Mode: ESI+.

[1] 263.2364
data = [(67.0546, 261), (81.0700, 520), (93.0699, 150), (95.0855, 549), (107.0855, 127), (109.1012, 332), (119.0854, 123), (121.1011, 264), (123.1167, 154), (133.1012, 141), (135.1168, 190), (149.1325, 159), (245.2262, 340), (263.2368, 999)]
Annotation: Composition C18H31O+; not identified further. Class: Fatty Acyls. Estimated probability 1.00. Elutes at 5.2 min.
Peak formulas, by exact mass: 67.0546 C5H7+; 81.0700 C6H9+; 93.0699 C7H9+; 95.0855 C7H11+; 107.0855 C8H11+; 109.1012 C8H13+; 119.0854 C9H11+; 121.1011 C9H13+; 123.1167 C9H15+; 133.1012 C10H13+; 135.1168 C10H15+; 149.1325 C11H17+; 245.2262 C18H29+ (H2O lost); 263.2368 C18H31O+ (precursor)

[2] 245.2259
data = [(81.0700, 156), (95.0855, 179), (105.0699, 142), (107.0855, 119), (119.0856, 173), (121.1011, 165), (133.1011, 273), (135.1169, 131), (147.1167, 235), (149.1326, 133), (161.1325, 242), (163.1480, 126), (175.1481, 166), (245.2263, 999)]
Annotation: Composition C18H29+; not identified further. Estimated probability 1.00. Elutes at 5.2 min.
Peak formulas, by exact mass: 81.0700 C6H9+; 95.0855 C7H11+; 105.0699 C8H9+; 107.0855 C8H11+; 119.0856 C9H11+; 121.1011 C9H13+; 133.1011 C10H13+; 135.1169 C10H15+; 147.1167 C11H15+ (C7H14 lost); 149.1326 C11H17+ (C7H12 lost); 161.1325 C12H17+ (C6H12 lost); 163.1480 C12H19+ (C6H10 lost); 175.1481 C13H19+ (C5H10 lost); 245.2263 C18H29+ (precursor)

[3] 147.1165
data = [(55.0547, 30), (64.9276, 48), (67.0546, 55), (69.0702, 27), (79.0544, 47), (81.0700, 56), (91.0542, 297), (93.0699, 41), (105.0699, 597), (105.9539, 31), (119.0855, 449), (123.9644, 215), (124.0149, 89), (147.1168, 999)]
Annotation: Composition C11H15+; not identified further. Estimated probability 1.00. Elutes at 5.2 min.
Peak formulas, by exact mass: 55.0547 C4H7+ (C7H8 lost); 67.0546 C5H7+ (C6H8 lost); 69.0702 C5H9+ (C6H6 lost); 79.0544 C6H7+ (C5H8 lost); 81.0700 C6H9+ (C5H6 lost); 91.0542 C7H7+ (C4H8 lost); 93.0699 C7H9+ (C4H6 lost); 105.0699 C8H9+ (C3H6 lost); 119.0855 C9H11+ (C2H4 lost); 147.1168 C11H15+ (precursor)

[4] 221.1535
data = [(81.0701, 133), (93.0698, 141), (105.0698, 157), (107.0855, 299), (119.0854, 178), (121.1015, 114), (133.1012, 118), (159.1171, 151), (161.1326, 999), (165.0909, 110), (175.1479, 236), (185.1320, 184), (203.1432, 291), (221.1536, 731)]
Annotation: Level 3: related to the [M+H-H2O]+ ion of Walleminone, C=C1CC(O)C(O)C(C)C(=O)CC2C1CC2(C)C, with -CH2 (-14.0157 Da). Ion formula C14H21O2+. The link is tentative. Elutes at 5.2 min.
Peak formulas, by exact mass: 81.0701 C6H9+; 93.0698 C7H9+; 105.0698 C8H9+; 107.0855 C8H11+; 119.0854 C9H11+; 121.1015 C9H13+; 133.1012 C10H13+ (C4H8O2 lost); 159.1171 C12H15+ (C2H6O2 lost); 161.1326 C12H17+ (C2H4O2 lost); 165.0909 C10H13O2+ (C4H8 lost); 175.1479 C13H19+ (CH2O2 lost); 185.1320 C14H17+ (2 H2O lost); 203.1432 C14H19O+ (H2O lost); 221.1536 C14H21O2+ (precursor)

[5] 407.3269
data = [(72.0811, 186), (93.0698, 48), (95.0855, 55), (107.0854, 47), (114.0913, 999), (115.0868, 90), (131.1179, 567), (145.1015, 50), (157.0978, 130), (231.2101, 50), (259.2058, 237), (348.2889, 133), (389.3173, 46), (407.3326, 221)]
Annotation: Ion C24H43N2O3+, likely [M+H]+ of C24H42N2O3; structure open. Estimated probability 0.71. Elutes at 5.2 min.
Peak formulas, by exact mass: 72.0811 C4H10N+; 93.0698 C7H9+; 95.0855 C7H11+; 107.0854 C8H11+; 114.0913 C6H12NO+; 115.0868 C5H11N2O+; 131.1179 C6H15N2O+; 145.1015 C11H13+; 157.0978 C7H13N2O2+; 231.2101 C17H27+; 259.2058 C18H27O+; 348.2889 C22H38NO2+ (C2H5NO lost); 389.3173 C24H41N2O2+ (H2O lost)

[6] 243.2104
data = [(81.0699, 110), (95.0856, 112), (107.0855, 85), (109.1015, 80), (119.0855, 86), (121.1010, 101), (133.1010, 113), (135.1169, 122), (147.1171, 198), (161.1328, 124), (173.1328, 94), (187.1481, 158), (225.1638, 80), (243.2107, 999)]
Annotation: Composition C18H27+; not identified further. Estimated probability 1.00. Elutes at 5.2 min.
Peak formulas, by exact mass: 81.0699 C6H9+; 95.0856 C7H11+; 107.0855 C8H11+; 109.1015 C8H13+; 119.0855 C9H11+; 121.1010 C9H13+; 133.1010 C10H13+; 135.1169 C10H15+; 147.1171 C11H15+ (C7H12 lost); 161.1328 C12H17+ (C6H10 lost); 173.1328 C13H17+ (C5H10 lost); 187.1481 C14H19+ (C4H8 lost); 243.2107 C18H27+ (precursor)

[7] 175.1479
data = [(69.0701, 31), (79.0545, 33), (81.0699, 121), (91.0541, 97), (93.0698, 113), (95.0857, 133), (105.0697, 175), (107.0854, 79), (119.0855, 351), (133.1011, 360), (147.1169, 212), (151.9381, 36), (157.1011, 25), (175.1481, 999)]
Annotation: Composition C13H19+; not identified further. Estimated probability 1.00. Elutes at 5.2 min.
Chance of each structure for C13H20O [M+H-H2O]+: 2,5,5-trimethyl-1,3,6,7-tetrahydronaphthalen-2-ol, CC1(O)CC=C2C(=CCCC2(C)C)C1, p=12%; CC1=CC2=CC(O)CC(C)(C)C2CC1 (in silico), p=3%; none of these, p=85%
Peak formulas, by exact mass: 69.0701 C5H9+; 79.0545 C6H7+ (C7H12 lost); 81.0699 C6H9+ (C7H10 lost); 91.0541 C7H7+ (C6H12 lost); 93.0698 C7H9+ (C6H10 lost); 95.0857 C7H11+ (C6H8 lost); 105.0697 C8H9+ (C5H10 lost); 107.0854 C8H11+ (C5H8 lost); 119.0855 C9H11+ (C4H8 lost); 133.1011 C10H13+ (C3H6 lost); 147.1169 C11H15+ (C2H4 lost); 175.1481 C13H19+ (precursor)

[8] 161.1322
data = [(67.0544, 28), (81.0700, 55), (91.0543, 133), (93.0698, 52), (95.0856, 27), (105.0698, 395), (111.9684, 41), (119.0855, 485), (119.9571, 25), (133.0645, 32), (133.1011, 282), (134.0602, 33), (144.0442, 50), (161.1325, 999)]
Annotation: Composition C12H17+; not identified further. Estimated probability 1.00. Elutes at 5.2 min.
Chance of each structure for C12H18O [M+H-H2O]+: CC1(C)C2CC=C(C3(O)CC3)C1C2, p=6%; 2-ethenyl-6-ethylidenebicyclo[2.2.2]octan-2-ol, C=CC1(O)CC2CCC1C(=CC)C2, p=6%; none of these, p=88%
Peak formulas, by exact mass: 67.0544 C5H7+ (C7H10 lost); 81.0700 C6H9+ (C6H8 lost); 91.0543 C7H7+ (C5H10 lost); 93.0698 C7H9+ (C5H8 lost); 95.0856 C7H11+ (C5H6 lost); 105.0698 C8H9+ (C4H8 lost); 119.0855 C9H11+ (C3H6 lost); 133.1011 C10H13+ (C2H4 lost); 161.1325 C12H17+ (precursor)

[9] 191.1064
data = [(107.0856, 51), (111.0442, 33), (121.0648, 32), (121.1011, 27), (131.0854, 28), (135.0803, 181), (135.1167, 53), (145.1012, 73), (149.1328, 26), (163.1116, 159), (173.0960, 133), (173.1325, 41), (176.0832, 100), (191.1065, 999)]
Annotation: Composition C12H15O2+; not identified further. Estimated probability 1.00. Elutes at 5.3 min.
Peak formulas, by exact mass: 107.0856 C8H11+ (C4H4O2 lost); 111.0442 C6H7O2+ (C6H8 lost); 121.0648 C8H9O+ (C4H6O lost); 121.1011 C9H13+ (C3H2O2 lost); 131.0854 C10H11+ (C2H4O2 lost); 135.0803 C9H11O+ (C3H4O lost); 135.1167 C10H15+ (C2O2 lost); 145.1012 C11H13+ (CH2O2 lost); 163.1116 C11H15O+ (CO lost); 173.0960 C12H13O+ (H2O lost); 176.0832 C11H12O2+•; 191.1065 C12H15O2+ (precursor)

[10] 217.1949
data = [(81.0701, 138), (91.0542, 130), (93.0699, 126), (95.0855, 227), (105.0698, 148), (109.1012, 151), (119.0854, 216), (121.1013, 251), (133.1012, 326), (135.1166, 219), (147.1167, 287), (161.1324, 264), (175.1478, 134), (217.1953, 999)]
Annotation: Composition C16H25+; not identified further. Estimated probability 1.00. Elutes at 5.3 min.
Peak formulas, by exact mass: 81.0701 C6H9+; 91.0542 C7H7+; 93.0699 C7H9+; 95.0855 C7H11+; 105.0698 C8H9+; 109.1012 C8H13+; 119.0854 C9H11+ (C7H14 lost); 121.1013 C9H13+ (C7H12 lost); 133.1012 C10H13+ (C6H12 lost); 135.1166 C10H15+ (C6H10 lost); 147.1167 C11H15+ (C5H10 lost); 161.1324 C12H17+ (C4H8 lost); 175.1478 C13H19+ (C3H6 lost); 217.1953 C16H25+ (precursor)

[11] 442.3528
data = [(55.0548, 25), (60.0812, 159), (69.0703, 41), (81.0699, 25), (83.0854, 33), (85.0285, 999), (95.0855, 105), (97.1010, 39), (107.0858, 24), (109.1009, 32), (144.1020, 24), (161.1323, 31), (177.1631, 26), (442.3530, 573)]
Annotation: [M+H]+ of CAR 18:1;O, C25H47NO5 (rule-based lipid annotation). Elutes at 5.3 min.
Peak formulas, by exact mass: 60.0812 C3H10N+; 69.0703 C5H9+; 85.0285 C4H5O2+; 95.0855 C7H11+; 442.3530 C25H48NO5+ (precursor)

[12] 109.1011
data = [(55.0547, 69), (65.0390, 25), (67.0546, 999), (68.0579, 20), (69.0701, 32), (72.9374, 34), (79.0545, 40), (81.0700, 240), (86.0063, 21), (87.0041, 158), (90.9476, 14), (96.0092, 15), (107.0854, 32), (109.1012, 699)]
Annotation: Composition C8H13+; not identified further. Possibly formed in the source. Estimated probability 1.00. Elutes at 5.3 min.
Peak formulas, by exact mass: 55.0547 C4H7+ (C4H6 lost); 67.0546 C5H7+ (C3H6 lost); 79.0545 C6H7+ (C2H6 lost); 81.0700 C6H9+ (C2H4 lost); 109.1012 C8H13+ (precursor)

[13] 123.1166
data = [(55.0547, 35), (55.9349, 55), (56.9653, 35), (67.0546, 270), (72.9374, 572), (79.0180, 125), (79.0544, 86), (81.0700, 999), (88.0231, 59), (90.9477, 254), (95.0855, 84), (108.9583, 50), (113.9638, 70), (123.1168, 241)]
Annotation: Composition C9H15+; not identified further. Estimated probability 0.98. Elutes at 5.3 min.
Peak formulas, by exact mass: 67.0546 C5H7+ (C4H8 lost); 79.0544 C6H7+ (C3H8 lost); 81.0700 C6H9+ (C3H6 lost); 95.0855 C7H11+ (C2H4 lost); 123.1168 C9H15+ (precursor)

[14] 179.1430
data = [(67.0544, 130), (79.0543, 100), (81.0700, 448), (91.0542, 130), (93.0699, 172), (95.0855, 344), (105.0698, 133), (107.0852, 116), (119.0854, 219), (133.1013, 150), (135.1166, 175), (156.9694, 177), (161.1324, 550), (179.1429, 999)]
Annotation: Composition C12H19O+; not identified further. Estimated probability 1.00. Elutes at 5.3 min.
Peak formulas, by exact mass: 67.0544 C5H7+; 79.0543 C6H7+; 81.0700 C6H9+ (C6H10O lost); 91.0542 C7H7+ (C5H12O lost); 93.0699 C7H9+ (C5H10O lost); 95.0855 C7H11+ (C5H8O lost); 105.0698 C8H9+ (C4H10O lost); 107.0852 C8H11+ (C4H8O lost); 119.0854 C9H11+ (C3H8O lost); 133.1013 C10H13+ (C2H6O lost); 135.1166 C10H15+ (C2H4O lost); 161.1324 C12H17+ (H2O lost); 179.1429 C12H19O+ (precursor)

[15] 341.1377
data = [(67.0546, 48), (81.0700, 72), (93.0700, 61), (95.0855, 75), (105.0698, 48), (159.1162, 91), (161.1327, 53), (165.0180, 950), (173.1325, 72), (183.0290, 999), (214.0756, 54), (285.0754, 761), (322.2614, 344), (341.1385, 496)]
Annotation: Composition C20H21O5+; not identified further. Estimated probability 1.00. Elutes at 5.3 min.
Peak formulas, by exact mass: 67.0546 C5H7+; 81.0700 C6H9+; 93.0700 C7H9+; 95.0855 C7H11+; 105.0698 C8H9+; 159.1162 C12H15+; 161.1327 C12H17+; 165.0180 C8H5O4+; 173.1325 C13H17+; 183.0290 C8H7O5+; 285.0754 C16H13O5+ (C4H8 lost); 341.1385 C20H21O5+ (precursor)

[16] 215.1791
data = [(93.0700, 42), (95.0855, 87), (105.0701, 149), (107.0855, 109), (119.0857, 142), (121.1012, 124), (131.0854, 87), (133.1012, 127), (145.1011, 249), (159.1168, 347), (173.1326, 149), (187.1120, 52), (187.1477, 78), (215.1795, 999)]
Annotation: Composition C16H23+; not identified further. Estimated probability 1.00. Elutes at 5.3 min.
Peak formulas, by exact mass: 93.0700 C7H9+; 95.0855 C7H11+; 105.0701 C8H9+; 107.0855 C8H11+; 119.0857 C9H11+ (C7H12 lost); 121.1012 C9H13+ (C7H10 lost); 131.0854 C10H11+ (C6H12 lost); 133.1012 C10H13+ (C6H10 lost); 145.1011 C11H13+ (C5H10 lost); 159.1168 C12H15+ (C4H8 lost); 173.1326 C13H17+ (C3H6 lost); 187.1477 C14H19+ (C2H4 lost); 215.1795 C16H23+ (precursor)

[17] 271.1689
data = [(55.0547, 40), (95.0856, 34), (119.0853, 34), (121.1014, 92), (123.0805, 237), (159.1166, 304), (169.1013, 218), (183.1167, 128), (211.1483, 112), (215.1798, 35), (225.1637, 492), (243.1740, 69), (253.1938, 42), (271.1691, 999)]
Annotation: Composition C18H23O2+; not identified further. Estimated probability 0.98. Elutes at 5.4 min.
Peak formulas, by exact mass: 55.0547 C4H7+; 95.0856 C7H11+; 119.0853 C9H11+; 121.1014 C9H13+; 123.0805 C8H11O+; 159.1166 C12H15+; 169.1013 C13H13+; 183.1167 C14H15+ (C4H8O2 lost); 211.1483 C16H19+ (C2H4O2 lost); 215.1798 C16H23+ (C2O2 lost); 225.1637 C17H21+ (CH2O2 lost); 243.1740 C17H23O+ (CO lost); 271.1691 C18H23O2+ (precursor)

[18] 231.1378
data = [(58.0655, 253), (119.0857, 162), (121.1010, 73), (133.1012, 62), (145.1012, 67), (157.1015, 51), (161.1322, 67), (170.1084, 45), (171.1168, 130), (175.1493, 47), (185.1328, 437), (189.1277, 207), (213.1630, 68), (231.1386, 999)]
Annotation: Composition C15H19O2+; not identified further. Estimated probability 0.99. Elutes at 5.4 min.
Peak formulas, by exact mass: 119.0857 C9H11+; 121.1010 C9H13+; 133.1012 C10H13+ (C5H6O2 lost); 145.1012 C11H13+ (C4H6O2 lost); 157.1015 C12H13+ (C3H6O2 lost); 161.1322 C12H17+ (C3H2O2 lost); 170.1084 C13H14+•; 171.1168 C13H15+ (C2H4O2 lost); 185.1328 C14H17+ (CH2O2 lost); 189.1277 C13H17O+ (C2H2O lost); 231.1386 C15H19O2+ (precursor)

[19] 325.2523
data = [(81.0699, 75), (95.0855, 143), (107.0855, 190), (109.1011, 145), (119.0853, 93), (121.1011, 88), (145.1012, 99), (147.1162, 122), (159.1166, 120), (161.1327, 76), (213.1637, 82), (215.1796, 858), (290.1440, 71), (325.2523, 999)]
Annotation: Composition C23H33O+; not identified further. Estimated probability 0.99. Elutes at 5.4 min.
Peak formulas, by exact mass: 81.0699 C6H9+; 95.0855 C7H11+; 107.0855 C8H11+; 109.1011 C8H13+; 119.0853 C9H11+; 121.1011 C9H13+; 145.1012 C11H13+; 147.1162 C11H15+; 159.1166 C12H15+; 161.1327 C12H17+; 213.1637 C16H21+; 215.1796 C16H23+; 325.2523 C23H33O+ (precursor)

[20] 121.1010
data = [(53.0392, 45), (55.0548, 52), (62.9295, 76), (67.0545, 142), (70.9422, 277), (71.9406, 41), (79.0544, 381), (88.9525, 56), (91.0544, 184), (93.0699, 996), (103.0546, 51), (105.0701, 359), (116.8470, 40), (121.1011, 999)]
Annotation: Composition C9H13+; not identified further. Estimated probability 1.00. Elutes at 5.4 min.
Peak formulas, by exact mass: 53.0392 C4H5+ (C5H8 lost); 55.0548 C4H7+ (C5H6 lost); 67.0545 C5H7+ (C4H6 lost); 79.0544 C6H7+ (C3H6 lost); 91.0544 C7H7+ (C2H6 lost); 93.0699 C7H9+ (C2H4 lost); 105.0701 C8H9+ (CH4 lost); 121.1011 C9H13+ (precursor)

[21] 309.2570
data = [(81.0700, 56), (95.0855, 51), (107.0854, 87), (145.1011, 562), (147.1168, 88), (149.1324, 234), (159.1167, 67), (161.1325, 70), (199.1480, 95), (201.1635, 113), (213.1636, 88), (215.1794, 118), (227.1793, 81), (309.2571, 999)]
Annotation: Composition C23H33+; not identified further. Possibly formed in the source. Estimated probability 0.96. Elutes at 5.4 min.
Peak formulas, by exact mass: 81.0700 C6H9+; 95.0855 C7H11+; 107.0854 C8H11+; 145.1011 C11H13+; 147.1168 C11H15+; 149.1324 C11H17+; 159.1167 C12H15+; 161.1325 C12H17+; 199.1480 C15H19+; 201.1635 C15H21+; 213.1636 C16H21+ (C7H12 lost); 215.1794 C16H23+ (C7H10 lost); 227.1793 C17H23+ (C6H10 lost); 309.2571 C23H33+ (precursor)

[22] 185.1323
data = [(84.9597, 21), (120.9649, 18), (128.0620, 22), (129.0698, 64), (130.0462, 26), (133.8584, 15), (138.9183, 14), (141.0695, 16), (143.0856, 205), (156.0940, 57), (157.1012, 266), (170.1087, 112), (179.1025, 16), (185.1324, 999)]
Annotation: Composition C14H17+; not identified further. Estimated probability 1.00. Elutes at 5.4 min.
Peak formulas, by exact mass: 129.0698 C10H9+ (C4H8 lost); 141.0695 C11H9+ (C3H8 lost); 143.0856 C11H11+ (C3H6 lost); 156.0940 C12H12+•; 157.1012 C12H13+ (C2H4 lost); 170.1087 C13H14+•; 185.1324 C14H17+ (precursor)

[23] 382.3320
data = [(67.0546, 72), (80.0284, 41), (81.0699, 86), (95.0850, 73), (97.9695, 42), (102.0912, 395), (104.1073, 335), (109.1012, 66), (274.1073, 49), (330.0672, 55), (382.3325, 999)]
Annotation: Composition C23H44NO3+; not identified further. Class: Fatty Acyls. Estimated probability 1.00. Elutes at 5.5 min.
Peak formulas, by exact mass: 67.0546 C5H7+; 81.0699 C6H9+; 95.0850 C7H11+; 102.0912 C5H12NO+; 104.1073 C5H14NO+; 109.1012 C8H13+; 382.3325 C23H44NO3+ (precursor)

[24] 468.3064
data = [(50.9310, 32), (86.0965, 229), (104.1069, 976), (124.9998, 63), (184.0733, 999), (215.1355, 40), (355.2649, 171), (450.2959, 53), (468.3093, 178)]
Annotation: [M+H]+ of LPC 14:0, C22H46NO7P (rule-based lipid annotation). The spectrum gives chain length, not branching or attachment site. Elutes at 5.6 min.
Peak formulas, by exact mass: 86.0965 C5H12N+; 104.1069 C5H14NO+; 124.9998 C2H6O4P+; 184.0733 C5H15NO4P+; 468.3093 C22H47NO7P+ (precursor)

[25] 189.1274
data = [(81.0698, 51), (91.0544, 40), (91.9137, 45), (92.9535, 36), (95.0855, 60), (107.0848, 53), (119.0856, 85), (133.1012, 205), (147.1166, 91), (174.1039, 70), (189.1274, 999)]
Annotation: Composition C13H17O+; not identified further. Estimated probability 0.99. Elutes at 5.6 min.
Peak formulas, by exact mass: 81.0698 C6H9+; 91.0544 C7H7+ (C6H10O lost); 95.0855 C7H11+ (C6H6O lost); 107.0848 C8H11+ (C5H6O lost); 119.0856 C9H11+ (C4H6O lost); 133.1012 C10H13+ (C3H4O lost); 147.1166 C11H15+ (C2H2O lost); 174.1039 C12H14O+•; 189.1274 C13H17O+ (precursor)

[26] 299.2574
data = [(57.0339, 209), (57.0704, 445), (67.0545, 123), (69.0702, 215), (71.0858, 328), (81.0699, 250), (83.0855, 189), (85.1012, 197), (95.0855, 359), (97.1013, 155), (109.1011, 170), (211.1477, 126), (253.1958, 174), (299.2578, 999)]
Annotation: Composition C18H35O3+; not identified further. Class: Glycerolipids. Estimated probability 1.00. Elutes at 5.7 min.
Peak formulas, by exact mass: 57.0339 C3H5O+; 57.0704 C4H9+; 67.0545 C5H7+; 69.0702 C5H9+; 71.0858 C5H11+; 81.0699 C6H9+; 83.0855 C6H11+; 85.1012 C6H13+; 95.0855 C7H11+; 97.1013 C7H13+; 109.1011 C8H13+; 299.2578 C18H35O3+ (precursor)

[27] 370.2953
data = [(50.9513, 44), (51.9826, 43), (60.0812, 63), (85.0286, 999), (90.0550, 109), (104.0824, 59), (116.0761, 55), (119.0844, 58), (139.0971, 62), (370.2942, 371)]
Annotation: Composition C21H40NO4+; not identified further. Estimated probability 0.92. Elutes at 5.7 min.
Peak formulas, by exact mass: 60.0812 C3H10N+; 85.0286 C4H5O2+; 90.0550 C3H8NO2+; 370.2942 C21H40NO4+ (precursor)

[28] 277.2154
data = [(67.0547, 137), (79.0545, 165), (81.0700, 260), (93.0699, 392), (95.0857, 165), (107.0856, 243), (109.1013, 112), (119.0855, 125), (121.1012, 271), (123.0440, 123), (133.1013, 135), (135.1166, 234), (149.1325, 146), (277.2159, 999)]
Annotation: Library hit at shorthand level: FA 18:3;O | C18H30O3 | [M+H-H2O]+. Compound class: fatty acid. Elutes at 5.7 min.
Peak formulas, by exact mass: 67.0547 C5H7+; 79.0545 C6H7+; 81.0700 C6H9+; 93.0699 C7H9+; 95.0857 C7H11+; 107.0856 C8H11+; 109.1013 C8H13+; 119.0855 C9H11+; 121.1012 C9H13+; 133.1013 C10H13+; 135.1166 C10H15+; 149.1325 C11H17+; 277.2159 C18H29O2+ (precursor)

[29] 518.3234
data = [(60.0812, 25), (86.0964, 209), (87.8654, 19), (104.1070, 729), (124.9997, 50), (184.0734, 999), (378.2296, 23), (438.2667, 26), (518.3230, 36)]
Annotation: Lipid: LPC 18:3 (C26H48NO7P, [M+H]+). Elutes at 5.7 min.
Peak formulas, by exact mass: 86.0964 C5H12N+; 104.1070 C5H14NO+; 124.9997 C2H6O4P+; 184.0734 C5H15NO4P+; 518.3230 C26H49NO7P+ (precursor)

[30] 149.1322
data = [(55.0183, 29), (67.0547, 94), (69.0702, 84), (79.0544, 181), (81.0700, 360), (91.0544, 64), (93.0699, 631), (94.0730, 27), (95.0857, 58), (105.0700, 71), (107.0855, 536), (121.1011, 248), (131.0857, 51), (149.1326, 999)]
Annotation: Composition C11H17+; not identified further. Estimated probability 1.00. Elutes at 5.7 min.
Peak formulas, by exact mass: 67.0547 C5H7+ (C6H10 lost); 69.0702 C5H9+ (C6H8 lost); 79.0544 C6H7+ (C5H10 lost); 81.0700 C6H9+ (C5H8 lost); 91.0544 C7H7+ (C4H10 lost); 93.0699 C7H9+ (C4H8 lost); 95.0857 C7H11+ (C4H6 lost); 105.0700 C8H9+ (C3H8 lost); 107.0855 C8H11+ (C3H6 lost); 121.1011 C9H13+ (C2H4 lost); 149.1326 C11H17+ (precursor)

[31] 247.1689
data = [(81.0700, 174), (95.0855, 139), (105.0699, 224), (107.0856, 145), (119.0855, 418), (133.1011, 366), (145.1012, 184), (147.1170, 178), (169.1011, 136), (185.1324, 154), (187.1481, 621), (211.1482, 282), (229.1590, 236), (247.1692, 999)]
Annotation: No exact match. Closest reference: 7-methylidene-10-oxo-4-propan-2-ylundec-5-enoic acid, C=C(C=CC(CCC(=O)O)C(C)C)CCC(C)=O ([M+H-H2O]+ 235.1693), shifted by +12.0000 (+C). Ion formula C16H23O2+. The formula is firmer than the structure. Elutes at 5.7 min.
Peak formulas, by exact mass: 81.0700 C6H9+; 95.0855 C7H11+; 105.0699 C8H9+; 107.0856 C8H11+; 119.0855 C9H11+; 133.1011 C10H13+; 145.1012 C11H13+; 147.1170 C11H15+; 169.1011 C13H13+ (C3H10O2 lost); 185.1324 C14H17+ (C2H6O2 lost); 187.1481 C14H19+ (C2H4O2 lost); 211.1482 C16H19+ (2 H2O lost); 229.1590 C16H21O+ (H2O lost); 247.1692 C16H23O2+ (precursor)

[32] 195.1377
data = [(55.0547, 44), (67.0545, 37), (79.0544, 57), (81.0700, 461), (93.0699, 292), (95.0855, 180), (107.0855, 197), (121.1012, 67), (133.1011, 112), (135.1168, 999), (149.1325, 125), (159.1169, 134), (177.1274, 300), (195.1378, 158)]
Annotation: Composition C12H19O2+; not identified further. Estimated probability 1.00. Elutes at 5.7 min.
Peak formulas, by exact mass: 55.0547 C4H7+; 79.0544 C6H7+; 81.0700 C6H9+; 93.0699 C7H9+; 95.0855 C7H11+; 107.0855 C8H11+ (C4H8O2 lost); 121.1012 C9H13+ (C3H6O2 lost); 133.1011 C10H13+ (C2H6O2 lost); 135.1168 C10H15+ (C2H4O2 lost); 149.1325 C11H17+ (CH2O2 lost); 159.1169 C12H15+ (2 H2O lost); 177.1274 C12H17O+ (H2O lost); 195.1378 C12H19O2+ (precursor)

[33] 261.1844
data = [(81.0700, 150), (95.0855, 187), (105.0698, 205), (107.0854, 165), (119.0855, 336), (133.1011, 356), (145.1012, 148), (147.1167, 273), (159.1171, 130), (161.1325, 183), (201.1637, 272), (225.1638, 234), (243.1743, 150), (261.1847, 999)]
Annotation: Composition C17H25O2+; not identified further. Possibly formed in the source. Estimated probability 1.00. Elutes at 5.7 min.
Peak formulas, by exact mass: 81.0700 C6H9+; 95.0855 C7H11+; 105.0698 C8H9+; 107.0854 C8H11+; 119.0855 C9H11+; 133.1011 C10H13+; 145.1012 C11H13+; 147.1167 C11H15+; 159.1171 C12H15+; 161.1325 C12H17+; 201.1637 C15H21+ (C2H4O2 lost); 225.1638 C17H21+ (2 H2O lost); 243.1743 C17H23O+ (H2O lost); 261.1847 C17H25O2+ (precursor)

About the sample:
Species: Mus musculus
Acquired on: Q Exactive
Method: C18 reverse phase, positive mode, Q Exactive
Treatment: vehicle (borate-buffered saline)
Time: day -1
Setting: normal light:dark cycle
Strain: C57BL/6N
Social defeat: SD
Material: feces
Latitude and longitude as deposited: 40.10 N, 107.25 W
Data set: ONR Primary - Stool
